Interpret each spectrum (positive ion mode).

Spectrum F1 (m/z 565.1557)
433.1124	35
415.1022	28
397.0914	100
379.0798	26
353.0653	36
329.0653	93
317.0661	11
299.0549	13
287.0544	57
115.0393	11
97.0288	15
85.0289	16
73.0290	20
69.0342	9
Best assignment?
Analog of Kaempferol-3-O-glucosyl(1-2)rhamnoside (CC1OC(Oc2c(-c3ccc(O)cc3)oc3cc(O)cc(O)c3c2=O)C(OC2OC(CO)C(O)C(O)C2O)C(O)C1O); mass difference -30.0106, -CH2O. (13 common, 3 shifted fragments) Formula C26H28O14, [M+H]+. The scaffold is a hypothesis. It comes off at 300 s.
Assigned peaks: 433.1124 C21H21O10+; 415.1022 C21H19O9+; 397.0914 C21H17O8+; 353.0653 C19H13O7+; 329.0653 C17H13O7+; 299.0549 C16H11O6+; 287.0544 C15H11O6+; 115.0393 C5H7O3+; 97.0288 C5H5O2+; 85.0289 C4H5O2+; 69.0342 C4H5O+

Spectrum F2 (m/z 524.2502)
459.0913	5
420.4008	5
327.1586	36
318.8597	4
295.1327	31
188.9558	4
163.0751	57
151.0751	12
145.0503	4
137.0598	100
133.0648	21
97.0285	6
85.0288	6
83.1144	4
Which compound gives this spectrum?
C26H38NO10+; most likely C26H34O10 as [M+NH4]+. No structure assigned. It comes off at 312 s.
Assigned peaks: 327.1586 C20H23O4+; 163.0751 C10H11O2+; 151.0751 C9H11O2+; 145.0503 C6H9O4+; 137.0598 C8H9O2+; 133.0648 C9H9O+; 97.0285 C5H5O2+; 85.0288 C4H5O2+

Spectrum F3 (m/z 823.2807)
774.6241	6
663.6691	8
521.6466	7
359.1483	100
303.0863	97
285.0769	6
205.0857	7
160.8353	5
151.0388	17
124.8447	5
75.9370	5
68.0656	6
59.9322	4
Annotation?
No annotation. It comes off at 316 s.

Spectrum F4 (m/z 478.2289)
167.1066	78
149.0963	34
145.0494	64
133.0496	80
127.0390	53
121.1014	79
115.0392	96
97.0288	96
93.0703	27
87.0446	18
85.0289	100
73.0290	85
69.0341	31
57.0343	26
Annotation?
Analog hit: jasminoside R | CC1=C(C(=O)OC2OC(COC3OC(CO)C(O)C(O)C3O)C(O)C(O)C2O)C(C)(C)CC=C1 | [M+NH4]+ | delta -30.0106 | -CH2O. 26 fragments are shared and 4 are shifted. So [M+NH4]+ of C21H32O11. The formula is firmer than the structure. It comes off at 319 s.
Assigned peaks: 167.1066 C10H15O2+; 149.0963 C10H13O+; 145.0494 C6H9O4+; 133.0496 C5H9O4+; 127.0390 C6H7O3+; 121.1014 C9H13+; 115.0392 C5H7O3+; 97.0288 C5H5O2+; 93.0703 C7H9+; 87.0446 C4H7O2+; 85.0289 C4H5O2+; 73.0290 C3H5O2+; 69.0341 C4H5O+; 57.0343 C3H5O+

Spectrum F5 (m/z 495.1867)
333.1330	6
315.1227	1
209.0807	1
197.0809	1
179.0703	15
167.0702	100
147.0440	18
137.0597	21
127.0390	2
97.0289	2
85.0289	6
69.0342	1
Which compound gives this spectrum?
Composition C24H31O11+; not identified further. It comes off at 321 s.
Assigned peaks: 333.1330 C18H21O6+; 179.0703 C10H11O3+; 167.0702 C9H11O3+; 147.0440 C9H7O2+; 137.0597 C8H9O2+; 85.0289 C4H5O2+

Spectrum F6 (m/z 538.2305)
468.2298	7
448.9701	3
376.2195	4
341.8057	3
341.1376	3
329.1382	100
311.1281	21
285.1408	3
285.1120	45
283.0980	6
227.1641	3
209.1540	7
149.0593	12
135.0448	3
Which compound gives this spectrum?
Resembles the [M+NH4]+ spectrum of a known compound (COc1ccc(C2Oc3c(OC)cc(CCCO)cc3C2COC2OC(CO)C(O)C(O)C2O)cc1OC, m/z 554.2596); the precursor differs by -CH4. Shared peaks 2, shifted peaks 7. Likely C26H32O11, observed as [M+NH4]+. The link is tentative. It comes off at 325 s.
Assigned peaks: 341.1376 C20H21O5+; 329.1382 C19H21O5+; 311.1281 C19H19O4+; 285.1120 C17H17O4+; 149.0593 C9H9O2+; 135.0448 C8H7O2+

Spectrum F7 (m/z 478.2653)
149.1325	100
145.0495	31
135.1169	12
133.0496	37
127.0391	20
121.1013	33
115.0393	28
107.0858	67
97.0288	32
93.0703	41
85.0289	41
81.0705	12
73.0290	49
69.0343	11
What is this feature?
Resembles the [M+NH4]+ spectrum of [(1S,5R)-6,6-Dimethylbicyclo[3.1.1]hept-2-en-2-yl]methyl 6-O-alpha-L-arabinopyranosyl-beta-D-glucopyranoside (CC1(C)C2CC=C(COC3OC(COC4OCC(O)C(O)C4O)C(O)C(O)C3O)C1C2, m/z 464.2490); the precursor differs by +CH2. (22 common, 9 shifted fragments) Likely C22H36O10, observed as [M+NH4]+. Reads as one more CH2 (methylated form or homolog). Treat the relationship as a lead only. It comes off at 332 s.
Assigned peaks: 149.1325 C11H17+; 145.0495 C6H9O4+; 135.1169 C10H15+; 133.0496 C5H9O4+; 127.0391 C6H7O3+; 121.1013 C9H13+; 115.0393 C5H7O3+; 107.0858 C8H11+; 97.0288 C5H5O2+; 93.0703 C7H9+; 85.0289 C4H5O2+; 73.0290 C3H5O2+; 69.0343 C4H5O+

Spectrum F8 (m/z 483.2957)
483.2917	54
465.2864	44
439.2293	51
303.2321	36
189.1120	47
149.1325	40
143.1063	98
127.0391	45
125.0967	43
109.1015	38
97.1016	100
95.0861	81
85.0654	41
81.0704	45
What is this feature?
Composition C26H43O8+; not identified further. It comes off at 340 s.
Assigned peaks: 483.2917 precursor; 465.2864 C26H41O7+ (loss of H2O); 303.2321 C20H31O2+; 189.1120 C9H17O4+; 149.1325 C11H17+; 143.1063 C8H15O2+; 127.0391 C6H7O3+; 125.0967 C8H13O+; 109.1015 C8H13+; 97.1016 C7H13+; 95.0861 C7H11+; 85.0654 C5H9O+; 81.0704 C6H9+

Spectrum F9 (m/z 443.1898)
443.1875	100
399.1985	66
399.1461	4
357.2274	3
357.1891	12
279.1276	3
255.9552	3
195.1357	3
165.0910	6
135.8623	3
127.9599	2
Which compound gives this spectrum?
C19H32NaO10+; most likely C19H32O10 as [M+Na]+. No structure assigned. It comes off at 347 s.
Assigned peaks: 443.1875 precursor; 399.1985 C18H32NaO8+ (loss of CO2); 357.1891 C16H30NaO7+ (loss of C3H2O3); 165.0910 C10H13O2+

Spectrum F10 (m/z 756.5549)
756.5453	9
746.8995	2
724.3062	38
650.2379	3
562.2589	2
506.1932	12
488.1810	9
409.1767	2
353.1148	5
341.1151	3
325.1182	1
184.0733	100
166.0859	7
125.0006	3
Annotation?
Level 3: PC 34:3 | C42H78NO8P | [M+H]+. It comes off at 360 s.
Assigned peaks: 756.5453 precursor; 353.1148 C17H22O6P+; 184.0733 C5H15NO4P+; 166.0859 C9H12NO2+

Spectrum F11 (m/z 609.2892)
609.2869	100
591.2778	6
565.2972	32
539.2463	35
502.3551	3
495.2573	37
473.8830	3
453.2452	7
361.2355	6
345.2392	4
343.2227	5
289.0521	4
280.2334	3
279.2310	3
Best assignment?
C29H46NaO12+; most likely C29H46O12 as [M+Na]+. No structure assigned. It comes off at 386 s.
Assigned peaks: 609.2869 precursor; 591.2778 C29H44NaO11+ (loss of H2O); 565.2972 C28H46NaO10+ (loss of CO2); 539.2463 C25H40NaO11+ (loss of C4H6O); 453.2452 C22H38NaO8+; 361.2355 C20H34NaO4+; 345.2392 C20H34NaO3+; 289.0521 C9H14NaO9+; 279.2310 C18H31O2+

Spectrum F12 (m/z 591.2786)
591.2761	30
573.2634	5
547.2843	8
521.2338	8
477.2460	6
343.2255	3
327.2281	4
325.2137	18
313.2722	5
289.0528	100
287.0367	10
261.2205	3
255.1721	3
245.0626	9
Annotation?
C29H44NaO11+; most likely C29H44O11 as [M+Na]+. No structure assigned. It comes off at 391 s.
Assigned peaks: 591.2761 precursor; 477.2460 C24H38NaO8+; 325.2137 C20H30NaO2+; 289.0528 C9H14NaO9+; 287.0367 C9H12NaO9+; 245.0626 C8H14NaO7+

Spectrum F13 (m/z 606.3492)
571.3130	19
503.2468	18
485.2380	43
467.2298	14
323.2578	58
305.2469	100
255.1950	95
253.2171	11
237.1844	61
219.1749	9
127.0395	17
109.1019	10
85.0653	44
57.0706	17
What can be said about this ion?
C29H52NO12+; most likely C29H48O12 as [M+NH4]+. No structure assigned. It comes off at 392 s.
Assigned peaks: 571.3130 C29H47O11+ (loss of H2O + NH3); 503.2468 C24H39O11+; 323.2578 C20H35O3+; 305.2469 C20H33O2+; 255.1950 C15H27O3+; 253.2171 C16H29O2+; 237.1844 C15H25O2+; 219.1749 C15H23O+; 127.0395 C6H7O3+; 109.1019 C8H13+; 85.0653 C5H9O+; 57.0706 C4H9+

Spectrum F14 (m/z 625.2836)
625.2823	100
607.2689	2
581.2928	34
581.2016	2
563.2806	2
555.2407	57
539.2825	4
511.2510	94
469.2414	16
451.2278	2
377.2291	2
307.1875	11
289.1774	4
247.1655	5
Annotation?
C29H46NaO13+; most likely C29H46O13 as [M+Na]+. No structure assigned. It comes off at 395 s.
Assigned peaks: 625.2823 precursor; 581.2928 C28H46NaO11+ (loss of CO2); 555.2407 C25H40NaO12+ (loss of C4H6O); 539.2825 C26H44NaO10+ (loss of C3H2O3); 511.2510 C24H40NaO10+; 469.2414 C22H38NaO9+; 307.1875 C16H28NaO4+; 289.1774 C16H26NaO3+

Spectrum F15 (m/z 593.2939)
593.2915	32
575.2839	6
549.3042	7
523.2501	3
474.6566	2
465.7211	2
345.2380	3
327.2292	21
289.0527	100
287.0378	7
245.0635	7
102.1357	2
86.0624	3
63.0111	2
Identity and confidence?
C29H46NaO11+; most likely C29H46O11 as [M+Na]+. No structure assigned. Class: Prenol lipids. It comes off at 402 s.
Assigned peaks: 593.2915 precursor; 575.2839 C29H44NaO10+ (loss of H2O); 549.3042 C28H46NaO9+ (loss of CO2); 327.2292 C20H32NaO2+; 289.0527 C9H14NaO9+; 287.0378 C9H12NaO9+; 245.0635 C8H14NaO7+

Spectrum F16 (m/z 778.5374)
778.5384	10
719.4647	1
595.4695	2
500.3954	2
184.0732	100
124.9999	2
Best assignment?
phosphatidylcholine; PC 36:6; C44H76NO8P; [M+H]+. It comes off at 483 s.
Assigned peaks: 778.5384 precursor; 184.0732 C5H15NO4P+

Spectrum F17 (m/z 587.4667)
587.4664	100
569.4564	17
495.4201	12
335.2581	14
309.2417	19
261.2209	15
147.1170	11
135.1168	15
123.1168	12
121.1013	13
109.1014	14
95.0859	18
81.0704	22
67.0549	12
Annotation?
Composition C37H63O5+; not identified further. It comes off at 484 s.
Assigned peaks: 587.4664 precursor; 569.4564 C37H61O4+ (loss of H2O); 495.4201 C34H55O2+ (loss of C3H8O3); 335.2581 C21H35O3+; 309.2417 C19H33O3+; 261.2209 C18H29O+; 147.1170 C11H15+; 135.1168 C10H15+; 123.1168 C9H15+; 121.1013 C9H13+; 109.1014 C8H13+; 95.0859 C7H11+; 81.0704 C6H9+; 67.0549 C5H7+

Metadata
Organism: Persea americana
Acquired on: Orbitrap Fusion
Setting: botanical garden, adult live plants
Material: leaf
Project: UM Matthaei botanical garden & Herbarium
